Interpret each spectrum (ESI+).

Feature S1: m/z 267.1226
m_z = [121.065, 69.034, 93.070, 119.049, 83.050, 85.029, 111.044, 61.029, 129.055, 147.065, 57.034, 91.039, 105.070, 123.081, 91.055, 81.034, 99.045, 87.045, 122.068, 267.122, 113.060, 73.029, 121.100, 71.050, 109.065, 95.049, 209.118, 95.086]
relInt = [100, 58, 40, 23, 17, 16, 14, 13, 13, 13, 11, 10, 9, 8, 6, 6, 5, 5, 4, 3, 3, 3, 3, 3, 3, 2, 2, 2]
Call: Composition C14H19O5+; not identified further. Elutes at 1.9 min.
Assigned peaks: m/z 267.122 C14H19O5+ (precursor); m/z 147.065 C6H11O4+ (C8H8O lost); m/z 129.055 C6H9O3+ (C8H10O2 lost); m/z 123.081 C8H11O+ (C6H8O4 lost); m/z 121.065 C8H9O+ (C6H10O4 lost); m/z 119.049 C8H7O+ (C6H12O4 lost); m/z 111.044 C6H7O2+ (C8H12O3 lost); m/z 105.070 C8H9+ (C6H10O5 lost); m/z 99.045 C5H7O2+ (C9H12O3 lost); m/z 93.070 C7H9+ (C7H10O5 lost); m/z 91.055 C7H7+ (C7H12O5 lost); m/z 91.039 C3H7O3+ (C11H12O2 lost); m/z 87.045 C4H7O2+ (C10H12O3 lost); m/z 85.029 C4H5O2+ (C10H14O3 lost); m/z 83.050 C5H7O+ (C9H12O4 lost); m/z 81.034 C5H5O+ (C9H14O4 lost); m/z 69.034 C4H5O+ (C10H14O4 lost); m/z 61.029 C2H5O2+; m/z 57.034 C3H5O+
Possible structures for C14H20O6 [M+H-H2O]+ (probability): 0.06 Cc1ccc(C2OC(CO)C(O)C(C(O)CO)O2)cc1; 0.06 Cc1ccc(C2OCC(O)C(C(O)C(O)CO)O2)cc1; 0.88 something else

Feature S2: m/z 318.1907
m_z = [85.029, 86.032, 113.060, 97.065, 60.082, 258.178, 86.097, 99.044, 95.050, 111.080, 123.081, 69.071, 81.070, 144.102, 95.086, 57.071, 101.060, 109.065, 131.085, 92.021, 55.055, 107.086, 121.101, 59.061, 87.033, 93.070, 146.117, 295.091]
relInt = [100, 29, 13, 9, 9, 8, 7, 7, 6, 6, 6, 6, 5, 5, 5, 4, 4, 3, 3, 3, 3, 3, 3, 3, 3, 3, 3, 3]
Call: [M+H]+ of CAR 8:1;O2, C15H27NO6 (rule-based lipid annotation). Elutes at 1.9 min.
Assigned peaks: m/z 144.102 C7H14NO2+ (C8H14O4 lost); m/z 123.081 C8H11O+ (C7H17NO5 lost); m/z 113.060 C6H9O2+; m/z 111.080 C7H11O+; m/z 99.044 C5H7O2+; m/z 97.065 C6H9O+; m/z 95.086 C7H11+; m/z 95.050 C6H7O+; m/z 86.097 C5H12N+; m/z 85.029 C4H5O2+; m/z 81.070 C6H9+; m/z 69.071 C5H9+; m/z 60.082 C3H10N+; m/z 57.071 C4H9+

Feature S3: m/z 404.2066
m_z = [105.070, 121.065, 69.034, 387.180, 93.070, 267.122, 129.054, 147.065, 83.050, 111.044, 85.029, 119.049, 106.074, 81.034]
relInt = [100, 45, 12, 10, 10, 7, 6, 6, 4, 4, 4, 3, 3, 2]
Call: C22H30NO6+; most likely C22H26O6 as [M+NH4]+. No structure assigned. Elutes at 1.9 min.
Assigned peaks: m/z 147.065 C6H11O4+; m/z 129.054 C6H9O3+; m/z 121.065 C8H9O+; m/z 105.070 C8H9+; m/z 93.070 C7H9+; m/z 69.034 C4H5O+
Possible structures for C22H26O6 [M+NH4]+ (probability): 0.47 Cc1ccc(C2OC3COC(c4ccc(C)cc4)OC3C(C(O)CO)O2)cc1; 0.09 Cc1ccc(C2OCC(C(O)C(O)C3COC(c4ccc(C)cc4)O3)O2)cc1; 0.04 Cc1ccccc1C1OC2COC(c3ccccc3C)OC2C(C(O)CO)O1; 0.03 Cc1ccc(C2OCC(C3OC(c4ccc(C)cc4)OC3C(O)CO)O2)cc1; 0.37 something else

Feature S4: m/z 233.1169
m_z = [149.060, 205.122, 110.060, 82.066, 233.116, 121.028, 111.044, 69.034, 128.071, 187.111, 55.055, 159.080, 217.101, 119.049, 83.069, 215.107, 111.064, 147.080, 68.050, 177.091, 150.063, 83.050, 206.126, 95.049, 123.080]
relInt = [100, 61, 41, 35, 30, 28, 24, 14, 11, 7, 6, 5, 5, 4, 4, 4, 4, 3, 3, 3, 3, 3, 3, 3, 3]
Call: Composition C14H17O3+; not identified further. Elutes at 2.0 min.
Assigned peaks: m/z 233.116 C14H17O3+ (precursor); m/z 205.122 C13H17O2+ (CO lost); m/z 187.111 C13H15O+ (CH2O2 lost); m/z 159.080 C11H11O+ (C3H6O2 lost); m/z 149.060 C9H9O2+ (C5H8O lost); m/z 121.028 C7H5O2+ (C7H12O lost); m/z 119.049 C8H7O+ (C6H10O2 lost); m/z 111.044 C6H7O2+ (C8H10O lost); m/z 69.034 C4H5O+ (C10H12O2 lost); m/z 55.055 C4H7+ (C10H10O3 lost)
Possible structures for C14H18O4 [M+H-H2O]+ (probability): 0.15 5-(4-ethoxyphenyl)-3-methyl-5-oxopentanoic acid, CCOc1ccc(C(=O)CC(C)CC(=O)O)cc1; 0.06 6-(4-ethoxyphenyl)-6-oxohexanoic acid, CCOc1ccc(C(=O)CCCCC(=O)O)cc1; 0.03 5-(3-ethoxyphenyl)-3-methyl-5-oxopentanoic acid, CCOc1cccc(C(=O)CC(C)CC(=O)O)c1; 0.76 something else

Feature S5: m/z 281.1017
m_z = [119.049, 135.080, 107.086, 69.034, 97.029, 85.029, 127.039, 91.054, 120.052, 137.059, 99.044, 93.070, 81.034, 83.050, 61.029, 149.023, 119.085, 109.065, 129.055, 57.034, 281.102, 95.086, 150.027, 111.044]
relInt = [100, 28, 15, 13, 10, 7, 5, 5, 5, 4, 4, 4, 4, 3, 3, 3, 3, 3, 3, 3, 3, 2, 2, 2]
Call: Composition C14H17O6+; not identified further. Elutes at 2.0 min.
Assigned peaks: m/z 281.102 C14H17O6+ (precursor); m/z 137.059 C8H9O2+ (C6H8O4 lost); m/z 135.080 C9H11O+ (C5H6O5 lost); m/z 127.039 C6H7O3+ (C8H10O3 lost); m/z 119.049 C8H7O+ (C6H10O5 lost); m/z 107.086 C8H11+ (C6H6O6 lost); m/z 97.029 C5H5O2+ (C9H12O4 lost); m/z 91.054 C7H7+ (C7H10O6 lost); m/z 85.029 C4H5O2+ (C10H12O4 lost); m/z 69.034 C4H5O+

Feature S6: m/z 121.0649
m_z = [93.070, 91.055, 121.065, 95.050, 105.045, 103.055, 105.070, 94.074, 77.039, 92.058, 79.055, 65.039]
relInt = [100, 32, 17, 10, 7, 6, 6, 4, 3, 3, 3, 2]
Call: Composition C8H9O+; not identified further. Likely class: Benzene and substituted derivatives. Possibly an in-source product of S3. Elutes at 2.0 min.
Assigned peaks: m/z 121.065 C8H9O+ (precursor); m/z 103.055 C8H7+ (H2O lost); m/z 95.050 C6H7O+ (C2H2 lost); m/z 93.070 C7H9+ (CO lost); m/z 91.055 C7H7+ (CH2O lost)

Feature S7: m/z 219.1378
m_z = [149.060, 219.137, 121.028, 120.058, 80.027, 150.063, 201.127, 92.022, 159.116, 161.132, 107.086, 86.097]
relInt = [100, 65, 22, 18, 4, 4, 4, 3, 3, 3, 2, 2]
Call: Composition C14H19O2+; not identified further. Elutes at 2.0 min.
Assigned peaks: m/z 219.137 C14H19O2+ (precursor); m/z 149.060 C9H9O2+ (C5H10 lost); m/z 121.028 C7H5O2+ (C7H14 lost); m/z 120.058 C8H8O+•

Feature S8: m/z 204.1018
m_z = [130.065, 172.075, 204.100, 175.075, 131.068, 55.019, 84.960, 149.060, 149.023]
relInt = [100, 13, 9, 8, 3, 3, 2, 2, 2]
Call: C12H14NO2+; most likely C12H13NO2 as [M+H]+. No structure assigned. Elutes at 2.0 min.
Assigned peaks: m/z 204.100 C12H14NO2+ (precursor); m/z 175.075 C11H11O2+ (CH3N lost); m/z 172.075 C11H10NO+ (CH4O lost); m/z 130.065 C9H8N+ (C3H6O2 lost)
Possible structures for C12H13NO2 [M+H]+ (probability): 0.30 Ethyl 3-indoleacetate, CCOC(=O)Cc1c[nH]c2ccccc12; 0.03 Methyl 3-(1H-indol-3-yl)propanoate, COC(=O)CCc1c[nH]c2ccccc12; 0.67 something else

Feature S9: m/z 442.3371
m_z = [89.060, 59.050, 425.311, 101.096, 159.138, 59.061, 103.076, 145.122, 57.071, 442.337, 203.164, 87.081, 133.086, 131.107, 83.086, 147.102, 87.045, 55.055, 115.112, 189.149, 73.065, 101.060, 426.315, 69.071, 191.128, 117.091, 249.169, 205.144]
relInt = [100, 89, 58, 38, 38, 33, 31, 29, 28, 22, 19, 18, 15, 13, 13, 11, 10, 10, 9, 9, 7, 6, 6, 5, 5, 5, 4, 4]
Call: C21H48NO8+; most likely C21H44O8 as [M+NH4]+. No structure assigned. Elutes at 2.0 min.
Assigned peaks: m/z 442.337 C21H48NO8+ (precursor); m/z 203.164 C11H23O3+; m/z 191.128 C9H19O4+; m/z 189.149 C10H21O3+; m/z 159.138 C9H19O2+; m/z 147.102 C7H15O3+; m/z 145.122 C8H17O2+; m/z 133.086 C6H13O3+; m/z 131.107 C7H15O2+; m/z 117.091 C6H13O2+; m/z 115.112 C7H15O+; m/z 103.076 C5H11O2+; m/z 101.096 C6H13O+; m/z 101.060 C5H9O2+; m/z 89.060 C4H9O2+; m/z 87.081 C5H11O+; m/z 87.045 C4H7O2+; m/z 83.086 C6H11+; m/z 73.065 C4H9O+; m/z 69.071 C5H9+; m/z 59.050 C3H7O+; m/z 57.071 C4H9+; m/z 55.055 C4H7+
Possible structures for C21H44O8 [M+NH4]+ (probability): 0.07 CCCCOCCOCCOCCOCCOCCOCCOCCOCCC (in silico); 0.05 CCCCOCCOCCOCCOCCOCCOCCOCCOC(C)C; 0.88 something else

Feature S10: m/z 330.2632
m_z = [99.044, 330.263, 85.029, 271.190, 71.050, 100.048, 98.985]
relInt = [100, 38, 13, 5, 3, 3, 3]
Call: Composition C18H36NO4+; not identified further. Elutes at 2.0 min.
Assigned peaks: m/z 330.263 C18H36NO4+ (precursor); m/z 99.044 C5H7O2+; m/z 85.029 C4H5O2+

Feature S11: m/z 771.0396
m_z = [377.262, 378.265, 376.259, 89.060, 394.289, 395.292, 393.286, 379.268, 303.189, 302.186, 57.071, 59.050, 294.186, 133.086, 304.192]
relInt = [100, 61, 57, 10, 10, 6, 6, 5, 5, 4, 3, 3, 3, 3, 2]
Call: Unknown. Elutes at 2.0 min.

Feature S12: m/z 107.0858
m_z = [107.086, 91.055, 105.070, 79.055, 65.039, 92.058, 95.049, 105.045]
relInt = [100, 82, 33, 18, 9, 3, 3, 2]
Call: Composition C8H11+; not identified further. Elutes at 2.1 min.
Assigned peaks: m/z 107.086 C8H11+ (precursor); m/z 91.055 C7H7+ (CH4 lost); m/z 79.055 C6H7+ (C2H4 lost); m/z 65.039 C5H5+ (C3H6 lost)
Possible structures for C8H12O [M+H-H2O]+ (probability): 0.07 2,5-dimethylcyclohexa-2,4-dien-1-ol, CC1=CC=C(C)C(O)C1; 0.06 1,5-dimethylcyclohexa-2,4-dien-1-ol, CC1=CC=CC(C)(O)C1; 0.05 1,4-dimethylcyclohexa-2,4-dien-1-ol, CC1=CCC(C)(O)C=C1; 0.82 something else

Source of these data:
Species: Homo sapiens
Mass spectrometer: Q-Exactive MS
Study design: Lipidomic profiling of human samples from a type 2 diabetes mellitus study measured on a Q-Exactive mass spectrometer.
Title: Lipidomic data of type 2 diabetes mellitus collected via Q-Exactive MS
Tags: metabolomics
Accession: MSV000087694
